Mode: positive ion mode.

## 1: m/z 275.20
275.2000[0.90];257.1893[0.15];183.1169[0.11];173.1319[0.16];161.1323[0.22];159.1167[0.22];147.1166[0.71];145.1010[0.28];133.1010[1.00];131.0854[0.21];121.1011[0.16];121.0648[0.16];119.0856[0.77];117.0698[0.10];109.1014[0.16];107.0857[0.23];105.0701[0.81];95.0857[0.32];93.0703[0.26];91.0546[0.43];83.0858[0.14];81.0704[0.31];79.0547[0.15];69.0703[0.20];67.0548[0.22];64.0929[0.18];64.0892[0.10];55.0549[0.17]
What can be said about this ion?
[M+H-H2O]+ of FA 18:4;O, C18H28O3; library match, given at the level the spectrum supports. Only the carbons, unsaturation and extra oxygens of the chain are known. Retention time: 288 s.
Peak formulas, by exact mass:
275.2000 C18H27O2+ precursor
257.1893 C18H25O+
173.1319 C13H17+
161.1323 C12H17+
159.1167 C12H15+
147.1166 C11H15+
145.1010 C11H13+
133.1010 C10H13+
131.0854 C10H11+
121.0648 C8H9O+
119.0856 C9H11+
117.0698 C9H9+
109.1014 C8H13+
107.0857 C8H11+
105.0701 C8H9+
95.0857 C7H11+
93.0703 C7H9+
91.0546 C7H7+
83.0858 C6H11+
81.0704 C6H9+
79.0547 C6H7+
69.0703 C5H9+
67.0548 C5H7+
55.0549 C4H7+

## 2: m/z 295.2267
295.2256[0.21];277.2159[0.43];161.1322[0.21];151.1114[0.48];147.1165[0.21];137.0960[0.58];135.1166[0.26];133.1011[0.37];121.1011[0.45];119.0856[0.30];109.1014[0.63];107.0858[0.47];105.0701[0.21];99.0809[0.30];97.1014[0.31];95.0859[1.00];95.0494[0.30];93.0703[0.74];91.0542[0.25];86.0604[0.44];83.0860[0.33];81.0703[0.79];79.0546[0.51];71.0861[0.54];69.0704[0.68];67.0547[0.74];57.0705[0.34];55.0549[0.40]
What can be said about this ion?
FA 18:3;O, C18H30O3, [M+H]+ (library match). Only the carbons, unsaturation and extra oxygens of the chain are known. Retention time: 314 s.
Peak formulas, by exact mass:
295.2256 C18H31O3+ precursor
277.2159 C18H29O2+
161.1322 C12H17+
151.1114 C10H15O+
147.1165 C11H15+
137.0960 C9H13O+
135.1166 C10H15+
133.1011 C10H13+
119.0856 C9H11+
109.1014 C8H13+
107.0858 C8H11+
105.0701 C8H9+
99.0809 C6H11O+
97.1014 C7H13+
95.0859 C7H11+
95.0494 C6H7O+
93.0703 C7H9+
91.0542 C7H7+
83.0860 C6H11+
81.0703 C6H9+
79.0546 C6H7+
71.0861 C5H11+
69.0704 C5H9+
67.0547 C5H7+
57.0705 C4H9+
55.0549 C4H7+

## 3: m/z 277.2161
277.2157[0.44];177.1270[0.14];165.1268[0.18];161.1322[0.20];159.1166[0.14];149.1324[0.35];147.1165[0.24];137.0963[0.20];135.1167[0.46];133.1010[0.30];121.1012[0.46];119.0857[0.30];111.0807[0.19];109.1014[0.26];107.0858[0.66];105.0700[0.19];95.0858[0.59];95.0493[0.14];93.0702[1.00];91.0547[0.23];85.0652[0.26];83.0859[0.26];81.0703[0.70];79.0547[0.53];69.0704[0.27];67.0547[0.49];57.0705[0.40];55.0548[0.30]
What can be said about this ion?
[M+H]+ of FA 18:4, C18H28O2; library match, given at the level the spectrum supports. The chain is known only by its carbons and double bonds. Retention time: 279 s.
Peak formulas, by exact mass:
277.2157 C18H29O2+ precursor
177.1270 C12H17O+
165.1268 C11H17O+
161.1322 C12H17+
159.1166 C12H15+
149.1324 C11H17+
147.1165 C11H15+
137.0963 C9H13O+
135.1167 C10H15+
133.1010 C10H13+
119.0857 C9H11+
111.0807 C7H11O+
109.1014 C8H13+
107.0858 C8H11+
105.0700 C8H9+
95.0858 C7H11+
95.0493 C6H7O+
93.0702 C7H9+
91.0547 C7H7+
85.0652 C5H9O+
83.0859 C6H11+
81.0703 C6H9+
79.0547 C6H7+
69.0704 C5H9+
67.0547 C5H7+
57.0705 C4H9+
55.0548 C4H7+

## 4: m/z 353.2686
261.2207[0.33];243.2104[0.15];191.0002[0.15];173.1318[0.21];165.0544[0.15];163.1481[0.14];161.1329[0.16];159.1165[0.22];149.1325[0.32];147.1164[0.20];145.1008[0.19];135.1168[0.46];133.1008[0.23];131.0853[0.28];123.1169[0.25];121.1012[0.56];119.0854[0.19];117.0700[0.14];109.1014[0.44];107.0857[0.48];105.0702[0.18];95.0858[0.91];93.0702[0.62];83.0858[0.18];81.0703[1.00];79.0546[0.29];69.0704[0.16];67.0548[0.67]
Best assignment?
Lipid MG 18:3 (C21H36O4, [M+H]+), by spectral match. Double-bond position and branching are not determined. Retention time: 317 s.
Peak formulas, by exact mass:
261.2207 C18H29O+
243.2104 C18H27+
173.1318 C13H17+
163.1481 C12H19+
161.1329 C12H17+
159.1165 C12H15+
149.1325 C11H17+
147.1164 C11H15+
145.1008 C11H13+
135.1168 C10H15+
133.1008 C10H13+
131.0853 C10H11+
123.1169 C9H15+
119.0854 C9H11+
117.0700 C9H9+
109.1014 C8H13+
107.0857 C8H11+
105.0702 C8H9+
95.0858 C7H11+
93.0702 C7H9+
83.0858 C6H11+
81.0703 C6H9+
79.0546 C6H7+
69.0704 C5H9+
67.0548 C5H7+

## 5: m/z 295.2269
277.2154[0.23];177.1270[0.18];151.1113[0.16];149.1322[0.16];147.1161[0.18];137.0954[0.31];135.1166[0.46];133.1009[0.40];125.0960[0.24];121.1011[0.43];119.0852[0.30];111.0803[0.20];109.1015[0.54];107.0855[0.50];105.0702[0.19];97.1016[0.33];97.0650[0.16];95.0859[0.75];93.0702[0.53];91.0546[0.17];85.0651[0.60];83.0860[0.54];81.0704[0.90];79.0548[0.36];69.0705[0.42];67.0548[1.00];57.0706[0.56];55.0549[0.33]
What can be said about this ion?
Level 3: C18H30O3 | [M+H]+ | FA 18:3;O or isomer. Compound class: fatty acid. Retention time: 281 s.
Peak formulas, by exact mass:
277.2154 C18H29O2+
151.1113 C10H15O+
149.1322 C11H17+
147.1161 C11H15+
137.0954 C9H13O+
135.1166 C10H15+
133.1009 C10H13+
125.0960 C8H13O+
119.0852 C9H11+
109.1015 C8H13+
107.0855 C8H11+
105.0702 C8H9+
97.1016 C7H13+
97.0650 C6H9O+
95.0859 C7H11+
93.0702 C7H9+
91.0546 C7H7+
83.0860 C6H11+
81.0704 C6H9+
79.0548 C6H7+
69.0705 C5H9+
67.0548 C5H7+
57.0706 C4H9+
55.0549 C4H7+

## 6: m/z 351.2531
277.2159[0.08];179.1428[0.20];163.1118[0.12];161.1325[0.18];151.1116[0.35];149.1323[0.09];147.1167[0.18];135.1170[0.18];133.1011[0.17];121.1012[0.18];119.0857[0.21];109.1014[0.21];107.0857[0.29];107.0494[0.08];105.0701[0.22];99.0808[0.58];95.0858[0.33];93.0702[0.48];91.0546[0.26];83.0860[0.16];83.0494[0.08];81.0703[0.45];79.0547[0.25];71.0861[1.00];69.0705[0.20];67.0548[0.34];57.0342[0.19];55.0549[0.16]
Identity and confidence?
C21H34O4, [M+H]+: 10-Gingerol or an isomer (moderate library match). CCCCCCCCCC(O)CC(=O)CCc1ccc(O)c(OC)c1 Branching and double-bond position are not determined by this spectrum. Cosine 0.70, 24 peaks. Retention time: 330 s.
Peak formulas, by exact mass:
149.1323 C11H17+
147.1167 C11H15+
135.1170 C10H15+
133.1011 C10H13+
119.0857 C9H11+
109.1014 C8H13+
107.0857 C8H11+
105.0701 C8H9+
95.0858 C7H11+
93.0702 C7H9+
91.0546 C7H7+
83.0860 C6H11+
83.0494 C5H7O+
81.0703 C6H9+
79.0547 C6H7+
71.0861 C5H11+
69.0705 C5H9+
67.0548 C5H7+
57.0342 C3H5O+
55.0549 C4H7+

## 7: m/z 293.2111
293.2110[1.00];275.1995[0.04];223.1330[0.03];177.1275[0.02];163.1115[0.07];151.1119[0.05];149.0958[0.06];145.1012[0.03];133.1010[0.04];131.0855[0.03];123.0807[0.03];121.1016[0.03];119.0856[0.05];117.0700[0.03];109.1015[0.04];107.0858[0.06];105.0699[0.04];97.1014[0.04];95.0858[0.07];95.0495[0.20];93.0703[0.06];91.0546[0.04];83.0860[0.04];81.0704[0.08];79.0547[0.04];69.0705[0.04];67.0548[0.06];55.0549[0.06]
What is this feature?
C18H30O4, seen as [M+H-H2O]+: FA 18:3;O2. Retention time: 323 s.
Peak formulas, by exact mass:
293.2110 C18H29O3+ precursor
223.1330 C13H19O3+
177.1275 C12H17O+
163.1115 C11H15O+
149.0958 C10H13O+
145.1012 C11H13+
133.1010 C10H13+
131.0855 C10H11+
123.0807 C8H11O+
119.0856 C9H11+
117.0700 C9H9+
109.1015 C8H13+
107.0858 C8H11+
105.0699 C8H9+
97.1014 C7H13+
95.0858 C7H11+
95.0495 C6H7O+
93.0703 C7H9+
91.0546 C7H7+
83.0860 C6H11+
81.0704 C6H9+
79.0547 C6H7+
69.0705 C5H9+
67.0548 C5H7+
55.0549 C4H7+

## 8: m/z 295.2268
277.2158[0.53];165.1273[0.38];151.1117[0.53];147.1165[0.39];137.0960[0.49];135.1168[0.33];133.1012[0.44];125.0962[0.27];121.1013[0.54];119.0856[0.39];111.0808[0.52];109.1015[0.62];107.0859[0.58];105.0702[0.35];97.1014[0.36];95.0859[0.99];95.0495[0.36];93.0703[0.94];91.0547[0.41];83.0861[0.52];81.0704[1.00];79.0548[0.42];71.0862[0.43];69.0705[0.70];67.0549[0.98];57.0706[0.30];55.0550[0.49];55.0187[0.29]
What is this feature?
[M+H]+ of FA 18:3;O, C18H30O3; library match, given at the level the spectrum supports. Retention time: 306 s.
Peak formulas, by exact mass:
277.2158 C18H29O2+
165.1273 C11H17O+
151.1117 C10H15O+
147.1165 C11H15+
137.0960 C9H13O+
135.1168 C10H15+
133.1012 C10H13+
125.0962 C8H13O+
119.0856 C9H11+
109.1015 C8H13+
107.0859 C8H11+
105.0702 C8H9+
97.1014 C7H13+
95.0859 C7H11+
95.0495 C6H7O+
93.0703 C7H9+
91.0547 C7H7+
83.0861 C6H11+
81.0704 C6H9+
79.0548 C6H7+
71.0862 C5H11+
69.0705 C5H9+
67.0549 C5H7+
57.0706 C4H9+
55.0550 C4H7+

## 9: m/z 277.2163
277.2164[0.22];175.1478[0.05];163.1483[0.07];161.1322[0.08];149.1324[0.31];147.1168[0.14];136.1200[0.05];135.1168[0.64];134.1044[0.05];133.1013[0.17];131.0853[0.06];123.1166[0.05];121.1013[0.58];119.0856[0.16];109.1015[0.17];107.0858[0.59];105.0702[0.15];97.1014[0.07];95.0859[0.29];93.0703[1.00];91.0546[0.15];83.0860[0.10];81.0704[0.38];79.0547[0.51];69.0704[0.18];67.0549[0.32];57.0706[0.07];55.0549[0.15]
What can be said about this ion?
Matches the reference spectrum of FA 18:3;O: C18H30O3, ion [M+H-H2O]+. Belongs to fatty acid. Retention time: 326 s.
Peak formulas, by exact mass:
277.2164 C18H29O2+ precursor
175.1478 C13H19+
163.1483 C12H19+
161.1322 C12H17+
149.1324 C11H17+
147.1168 C11H15+
135.1168 C10H15+
133.1013 C10H13+
131.0853 C10H11+
123.1166 C9H15+
119.0856 C9H11+
109.1015 C8H13+
107.0858 C8H11+
105.0702 C8H9+
97.1014 C7H13+
95.0859 C7H11+
93.0703 C7H9+
91.0546 C7H7+
83.0860 C6H11+
81.0704 C6H9+
79.0547 C6H7+
69.0704 C5H9+
67.0549 C5H7+
57.0706 C4H9+
55.0549 C4H7+

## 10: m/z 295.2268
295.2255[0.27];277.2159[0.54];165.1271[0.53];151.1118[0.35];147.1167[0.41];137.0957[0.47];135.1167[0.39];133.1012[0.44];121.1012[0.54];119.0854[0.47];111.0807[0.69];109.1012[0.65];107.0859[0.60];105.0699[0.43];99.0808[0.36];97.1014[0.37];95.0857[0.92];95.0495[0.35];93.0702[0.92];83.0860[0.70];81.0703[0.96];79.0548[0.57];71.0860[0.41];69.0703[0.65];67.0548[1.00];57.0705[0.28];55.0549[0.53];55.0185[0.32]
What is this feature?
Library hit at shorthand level: FA 18:3;O | C18H30O3 | [M+H]+. The places of the oxygens and of any double bond are not determined. Retention time: 278 s.
Peak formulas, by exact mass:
295.2255 C18H31O3+ precursor
277.2159 C18H29O2+
165.1271 C11H17O+
151.1118 C10H15O+
147.1167 C11H15+
137.0957 C9H13O+
135.1167 C10H15+
133.1012 C10H13+
119.0854 C9H11+
109.1012 C8H13+
107.0859 C8H11+
105.0699 C8H9+
99.0808 C6H11O+
97.1014 C7H13+
95.0857 C7H11+
95.0495 C6H7O+
93.0702 C7H9+
83.0860 C6H11+
81.0703 C6H9+
79.0548 C6H7+
71.0860 C5H11+
69.0703 C5H9+
67.0548 C5H7+
57.0705 C4H9+
55.0549 C4H7+

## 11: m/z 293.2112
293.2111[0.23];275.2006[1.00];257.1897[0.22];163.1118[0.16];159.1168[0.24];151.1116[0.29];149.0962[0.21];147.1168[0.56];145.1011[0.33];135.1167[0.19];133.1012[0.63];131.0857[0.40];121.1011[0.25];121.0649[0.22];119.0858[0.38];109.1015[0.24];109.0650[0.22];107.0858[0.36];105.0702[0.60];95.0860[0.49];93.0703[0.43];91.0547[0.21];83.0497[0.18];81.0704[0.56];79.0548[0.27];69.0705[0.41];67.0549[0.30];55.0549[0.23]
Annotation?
Lipid FA 18:2;O3 (C18H32O5, [M+H-2H2O]+), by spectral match. Only the carbons, unsaturation and extra oxygens of the chain are known. (fatty acid). Retention time: 306 s.
Peak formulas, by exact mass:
293.2111 C18H29O3+ precursor
275.2006 C18H27O2+
257.1897 C18H25O+
163.1118 C11H15O+
159.1168 C12H15+
151.1116 C10H15O+
149.0962 C10H13O+
147.1168 C11H15+
145.1011 C11H13+
135.1167 C10H15+
133.1012 C10H13+
131.0857 C10H11+
121.0649 C8H9O+
119.0858 C9H11+
109.1015 C8H13+
109.0650 C7H9O+
107.0858 C8H11+
105.0702 C8H9+
95.0860 C7H11+
93.0703 C7H9+
91.0547 C7H7+
81.0704 C6H9+
79.0548 C6H7+
69.0705 C5H9+
67.0549 C5H7+
55.0549 C4H7+

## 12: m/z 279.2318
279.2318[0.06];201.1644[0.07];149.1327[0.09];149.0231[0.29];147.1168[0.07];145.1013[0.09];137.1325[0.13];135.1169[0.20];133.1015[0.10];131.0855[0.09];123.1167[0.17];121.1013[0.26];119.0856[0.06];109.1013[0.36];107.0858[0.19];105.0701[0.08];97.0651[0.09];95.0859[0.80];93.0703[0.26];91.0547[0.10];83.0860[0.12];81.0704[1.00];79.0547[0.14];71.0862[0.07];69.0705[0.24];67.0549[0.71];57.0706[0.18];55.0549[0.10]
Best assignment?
Lipid FA 18:2;O (C18H32O3, [M+H-H2O]+), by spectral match. Retention time: 300 s.
Peak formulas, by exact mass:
279.2318 C18H31O2+ precursor
149.1327 C11H17+
147.1168 C11H15+
145.1013 C11H13+
137.1325 C10H17+
135.1169 C10H15+
133.1015 C10H13+
131.0855 C10H11+
123.1167 C9H15+
119.0856 C9H11+
109.1013 C8H13+
107.0858 C8H11+
105.0701 C8H9+
97.0651 C6H9O+
95.0859 C7H11+
93.0703 C7H9+
91.0547 C7H7+
83.0860 C6H11+
81.0704 C6H9+
79.0547 C6H7+
71.0862 C5H11+
69.0705 C5H9+
67.0549 C5H7+
57.0706 C4H9+
55.0549 C4H7+

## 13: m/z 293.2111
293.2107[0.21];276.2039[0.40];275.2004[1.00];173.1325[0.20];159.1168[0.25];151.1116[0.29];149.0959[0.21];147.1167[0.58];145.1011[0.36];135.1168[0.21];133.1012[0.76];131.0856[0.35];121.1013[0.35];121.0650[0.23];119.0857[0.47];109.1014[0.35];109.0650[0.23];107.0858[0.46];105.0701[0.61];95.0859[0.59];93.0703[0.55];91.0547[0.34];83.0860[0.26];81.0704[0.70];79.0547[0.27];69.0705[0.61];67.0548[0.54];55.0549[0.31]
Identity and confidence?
[M+H-2H2O]+ of FA 18:2;O3, C18H32O5; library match, given at the level the spectrum supports. The places of the oxygens and of any double bond are not determined. Retention time: 307 s.
Peak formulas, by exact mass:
293.2107 C18H29O3+ precursor
275.2004 C18H27O2+
173.1325 C13H17+
159.1168 C12H15+
151.1116 C10H15O+
149.0959 C10H13O+
147.1167 C11H15+
145.1011 C11H13+
135.1168 C10H15+
133.1012 C10H13+
131.0856 C10H11+
121.0650 C8H9O+
119.0857 C9H11+
109.1014 C8H13+
109.0650 C7H9O+
107.0858 C8H11+
105.0701 C8H9+
95.0859 C7H11+
93.0703 C7H9+
91.0547 C7H7+
83.0860 C6H11+
81.0704 C6H9+
79.0547 C6H7+
69.0705 C5H9+
67.0548 C5H7+
55.0549 C4H7+

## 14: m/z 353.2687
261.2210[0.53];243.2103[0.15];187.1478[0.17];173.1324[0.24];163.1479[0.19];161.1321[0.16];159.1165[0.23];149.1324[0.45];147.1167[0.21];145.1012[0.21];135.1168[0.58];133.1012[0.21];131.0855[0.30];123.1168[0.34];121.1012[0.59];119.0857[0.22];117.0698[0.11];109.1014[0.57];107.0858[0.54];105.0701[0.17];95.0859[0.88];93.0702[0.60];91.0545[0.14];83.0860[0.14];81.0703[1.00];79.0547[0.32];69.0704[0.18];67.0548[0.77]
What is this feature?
[M+H]+ of MG 18:3, C21H36O4; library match, given at the level the spectrum supports. Double-bond position and branching are not determined. Retention time: 313 s.
Peak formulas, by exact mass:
261.2210 C18H29O+
243.2103 C18H27+
187.1478 C14H19+
173.1324 C13H17+
163.1479 C12H19+
161.1321 C12H17+
159.1165 C12H15+
149.1324 C11H17+
147.1167 C11H15+
145.1012 C11H13+
135.1168 C10H15+
133.1012 C10H13+
131.0855 C10H11+
123.1168 C9H15+
119.0857 C9H11+
117.0698 C9H9+
109.1014 C8H13+
107.0858 C8H11+
105.0701 C8H9+
95.0859 C7H11+
93.0702 C7H9+
91.0545 C7H7+
83.0860 C6H11+
81.0703 C6H9+
79.0547 C6H7+
69.0704 C5H9+
67.0548 C5H7+

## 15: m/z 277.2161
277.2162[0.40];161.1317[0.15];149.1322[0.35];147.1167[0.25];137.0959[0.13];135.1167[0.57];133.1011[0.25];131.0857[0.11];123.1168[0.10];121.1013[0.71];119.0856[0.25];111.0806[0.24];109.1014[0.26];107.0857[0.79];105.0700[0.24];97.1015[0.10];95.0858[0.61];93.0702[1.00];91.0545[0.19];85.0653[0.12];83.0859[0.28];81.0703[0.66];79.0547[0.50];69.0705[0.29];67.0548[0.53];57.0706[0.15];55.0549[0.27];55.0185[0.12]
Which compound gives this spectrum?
[M+H]+ of FA 18:4, C18H28O2; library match, given at the level the spectrum supports. Possibly an in-source product of scan 10. Retention time: 275 s.
Peak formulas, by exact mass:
277.2162 C18H29O2+ precursor
161.1317 C12H17+
149.1322 C11H17+
147.1167 C11H15+
137.0959 C9H13O+
135.1167 C10H15+
133.1011 C10H13+
131.0857 C10H11+
123.1168 C9H15+
119.0856 C9H11+
111.0806 C7H11O+
109.1014 C8H13+
107.0857 C8H11+
105.0700 C8H9+
97.1015 C7H13+
95.0858 C7H11+
93.0702 C7H9+
91.0545 C7H7+
85.0653 C5H9O+
83.0859 C6H11+
81.0703 C6H9+
79.0547 C6H7+
69.0705 C5H9+
67.0548 C5H7+
57.0706 C4H9+
55.0549 C4H7+
55.0185 C3H3O+

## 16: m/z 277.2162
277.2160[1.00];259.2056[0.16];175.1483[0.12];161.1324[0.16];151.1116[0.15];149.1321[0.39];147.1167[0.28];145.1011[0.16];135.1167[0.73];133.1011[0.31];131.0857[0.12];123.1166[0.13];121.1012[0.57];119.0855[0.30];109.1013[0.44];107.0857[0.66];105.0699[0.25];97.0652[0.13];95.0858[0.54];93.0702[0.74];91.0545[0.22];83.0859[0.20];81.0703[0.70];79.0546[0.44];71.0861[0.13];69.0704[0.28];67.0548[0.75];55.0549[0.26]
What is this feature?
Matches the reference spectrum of FA 18:4: C18H28O2, ion [M+H]+. Double-bond position and branching are not determined. Class: fatty acid. Retention time: 289 s.
Peak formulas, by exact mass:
277.2160 C18H29O2+ precursor
259.2056 C18H27O+
175.1483 C13H19+
161.1324 C12H17+
151.1116 C10H15O+
149.1321 C11H17+
147.1167 C11H15+
145.1011 C11H13+
135.1167 C10H15+
133.1011 C10H13+
131.0857 C10H11+
123.1166 C9H15+
119.0855 C9H11+
109.1013 C8H13+
107.0857 C8H11+
105.0699 C8H9+
97.0652 C6H9O+
95.0858 C7H11+
93.0702 C7H9+
91.0545 C7H7+
83.0859 C6H11+
81.0703 C6H9+
79.0546 C6H7+
71.0861 C5H11+
69.0704 C5H9+
67.0548 C5H7+
55.0549 C4H7+

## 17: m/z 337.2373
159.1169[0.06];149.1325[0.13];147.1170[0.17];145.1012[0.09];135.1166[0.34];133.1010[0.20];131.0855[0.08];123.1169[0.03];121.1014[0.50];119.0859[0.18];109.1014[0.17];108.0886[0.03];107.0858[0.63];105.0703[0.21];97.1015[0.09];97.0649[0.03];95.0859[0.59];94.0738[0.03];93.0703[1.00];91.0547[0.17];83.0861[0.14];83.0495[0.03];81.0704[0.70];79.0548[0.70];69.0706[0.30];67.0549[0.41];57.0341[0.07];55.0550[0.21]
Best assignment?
[M+H-H2O]+, C20H34O5, O1OC2CC1C(CCCCCCC(=O)O)C2C=CC(O)CCCCC, Prostaglandin H1 [level 2] Stereochemistry is not determined. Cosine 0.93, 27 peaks. Retention time: 307 s.
Peak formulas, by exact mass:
149.1325 C11H17+
147.1170 C11H15+
145.1012 C11H13+
135.1166 C10H15+
133.1010 C10H13+
131.0855 C10H11+
123.1169 C9H15+
119.0859 C9H11+
109.1014 C8H13+
107.0858 C8H11+
105.0703 C8H9+
97.1015 C7H13+
97.0649 C6H9O+
95.0859 C7H11+
93.0703 C7H9+
91.0547 C7H7+
83.0861 C6H11+
81.0704 C6H9+
79.0548 C6H7+
69.0706 C5H9+
67.0549 C5H7+
55.0550 C4H7+

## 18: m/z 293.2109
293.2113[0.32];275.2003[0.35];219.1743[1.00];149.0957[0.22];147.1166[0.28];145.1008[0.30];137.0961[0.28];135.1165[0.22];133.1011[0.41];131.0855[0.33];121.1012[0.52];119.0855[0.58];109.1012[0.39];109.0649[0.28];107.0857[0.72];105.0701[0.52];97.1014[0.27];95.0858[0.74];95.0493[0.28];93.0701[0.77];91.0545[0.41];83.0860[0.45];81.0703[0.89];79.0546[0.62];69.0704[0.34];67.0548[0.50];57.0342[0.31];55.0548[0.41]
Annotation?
Level 4: C18H29O3+. Retention time: 327 s.
Peak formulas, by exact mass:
293.2113 C18H29O3+ precursor
275.2003 C18H27O2+
219.1743 C15H23O+
149.0957 C10H13O+
147.1166 C11H15+
145.1008 C11H13+
137.0961 C9H13O+
135.1165 C10H15+
133.1011 C10H13+
131.0855 C10H11+
119.0855 C9H11+
109.1012 C8H13+
109.0649 C7H9O+
107.0857 C8H11+
105.0701 C8H9+
97.1014 C7H13+
95.0858 C7H11+
95.0493 C6H7O+
93.0701 C7H9+
91.0545 C7H7+
83.0860 C6H11+
81.0703 C6H9+
79.0546 C6H7+
69.0704 C5H9+
67.0548 C5H7+
57.0342 C3H5O+
55.0548 C4H7+

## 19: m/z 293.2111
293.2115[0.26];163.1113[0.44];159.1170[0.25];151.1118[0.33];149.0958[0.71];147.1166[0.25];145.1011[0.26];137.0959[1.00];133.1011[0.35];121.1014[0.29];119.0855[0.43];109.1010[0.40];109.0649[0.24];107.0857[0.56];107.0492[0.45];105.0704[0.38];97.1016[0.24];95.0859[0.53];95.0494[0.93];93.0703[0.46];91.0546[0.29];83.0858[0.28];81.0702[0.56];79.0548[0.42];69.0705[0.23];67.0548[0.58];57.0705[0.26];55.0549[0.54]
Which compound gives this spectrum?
Lipid FA 18:3;O2 (C18H30O4, [M+H-H2O]+), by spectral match. The places of the oxygens and of any double bond are not determined. Compound class: fatty acid. Retention time: 280 s.
Peak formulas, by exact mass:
293.2115 C18H29O3+ precursor
163.1113 C11H15O+
159.1170 C12H15+
149.0958 C10H13O+
147.1166 C11H15+
145.1011 C11H13+
137.0959 C9H13O+
133.1011 C10H13+
119.0855 C9H11+
109.1010 C8H13+
109.0649 C7H9O+
107.0857 C8H11+
107.0492 C7H7O+
105.0704 C8H9+
97.1016 C7H13+
95.0859 C7H11+
95.0494 C6H7O+
93.0703 C7H9+
91.0546 C7H7+
83.0858 C6H11+
81.0702 C6H9+
79.0548 C6H7+
69.0705 C5H9+
67.0548 C5H7+
55.0549 C4H7+

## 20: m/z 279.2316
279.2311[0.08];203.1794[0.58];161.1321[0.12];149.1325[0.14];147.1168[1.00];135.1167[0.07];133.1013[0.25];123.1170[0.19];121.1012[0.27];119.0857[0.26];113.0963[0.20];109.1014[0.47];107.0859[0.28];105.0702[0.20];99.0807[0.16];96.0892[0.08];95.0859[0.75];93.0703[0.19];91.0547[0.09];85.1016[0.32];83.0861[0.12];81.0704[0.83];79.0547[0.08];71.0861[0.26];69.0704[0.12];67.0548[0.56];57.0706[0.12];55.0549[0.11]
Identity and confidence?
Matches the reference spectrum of FA 18:2;O: C18H32O3, ion [M+H-H2O]+. Class: fatty acid. Retention time: 292 s.
Peak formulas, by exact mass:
279.2311 C18H31O2+ precursor
161.1321 C12H17+
149.1325 C11H17+
147.1168 C11H15+
135.1167 C10H15+
133.1013 C10H13+
123.1170 C9H15+
119.0857 C9H11+
113.0963 C7H13O+
109.1014 C8H13+
107.0859 C8H11+
105.0702 C8H9+
99.0807 C6H11O+
95.0859 C7H11+
93.0703 C7H9+
91.0547 C7H7+
85.1016 C6H13+
83.0861 C6H11+
81.0704 C6H9+
79.0547 C6H7+
71.0861 C5H11+
69.0704 C5H9+
67.0548 C5H7+
57.0706 C4H9+
55.0549 C4H7+

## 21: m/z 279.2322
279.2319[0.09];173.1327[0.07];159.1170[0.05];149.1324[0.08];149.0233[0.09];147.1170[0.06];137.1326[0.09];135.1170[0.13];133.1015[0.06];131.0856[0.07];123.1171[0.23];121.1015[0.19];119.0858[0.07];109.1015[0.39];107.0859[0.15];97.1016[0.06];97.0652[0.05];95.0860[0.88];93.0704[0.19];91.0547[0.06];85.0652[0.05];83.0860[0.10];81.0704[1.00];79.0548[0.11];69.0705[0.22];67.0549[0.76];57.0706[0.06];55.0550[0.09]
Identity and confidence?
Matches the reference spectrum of FA 18:2;O: C18H32O3, ion [M+H-H2O]+. The places of the oxygens and of any double bond are not determined. Retention time: 329 s.
Peak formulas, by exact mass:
279.2319 C18H31O2+ precursor
149.1324 C11H17+
147.1170 C11H15+
137.1326 C10H17+
135.1170 C10H15+
133.1015 C10H13+
131.0856 C10H11+
123.1171 C9H15+
119.0858 C9H11+
109.1015 C8H13+
107.0859 C8H11+
97.1016 C7H13+
97.0652 C6H9O+
95.0860 C7H11+
93.0704 C7H9+
91.0547 C7H7+
85.0652 C5H9O+
83.0860 C6H11+
81.0704 C6H9+
79.0548 C6H7+
69.0705 C5H9+
67.0549 C5H7+
57.0706 C4H9+
55.0550 C4H7+

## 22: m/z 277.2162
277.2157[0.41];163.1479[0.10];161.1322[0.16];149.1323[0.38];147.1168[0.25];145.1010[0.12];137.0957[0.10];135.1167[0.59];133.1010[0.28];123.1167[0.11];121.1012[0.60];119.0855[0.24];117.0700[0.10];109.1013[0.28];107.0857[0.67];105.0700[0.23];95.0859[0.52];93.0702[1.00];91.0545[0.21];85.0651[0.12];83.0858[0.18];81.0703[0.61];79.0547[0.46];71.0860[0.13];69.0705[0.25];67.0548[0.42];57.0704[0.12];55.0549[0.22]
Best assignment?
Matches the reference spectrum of FA 18:3;O: C18H30O3, ion [M+H-H2O]+. Retention time: 295 s.
Peak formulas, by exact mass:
277.2157 C18H29O2+ precursor
163.1479 C12H19+
161.1322 C12H17+
149.1323 C11H17+
147.1168 C11H15+
145.1010 C11H13+
137.0957 C9H13O+
135.1167 C10H15+
133.1010 C10H13+
123.1167 C9H15+
119.0855 C9H11+
117.0700 C9H9+
109.1013 C8H13+
107.0857 C8H11+
105.0700 C8H9+
95.0859 C7H11+
93.0702 C7H9+
91.0545 C7H7+
85.0651 C5H9O+
83.0858 C6H11+
81.0703 C6H9+
79.0547 C6H7+
69.0705 C5H9+
67.0548 C5H7+
57.0704 C4H9+
55.0549 C4H7+

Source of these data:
Species: Euphorbiaceae
MS platform: Q-Exactive Plus
Preparation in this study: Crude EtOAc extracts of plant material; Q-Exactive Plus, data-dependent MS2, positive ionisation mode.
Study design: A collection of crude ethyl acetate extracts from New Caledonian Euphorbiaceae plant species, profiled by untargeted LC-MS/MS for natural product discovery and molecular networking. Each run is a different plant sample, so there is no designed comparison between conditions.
Method: Q-Exactive Plus, ddMS2, positive mode
Material: plant crude extract
Extract: ethyl acetate
Setting: New Caledonia
Study: New Caledonian Euphorbiaceae part1
Repository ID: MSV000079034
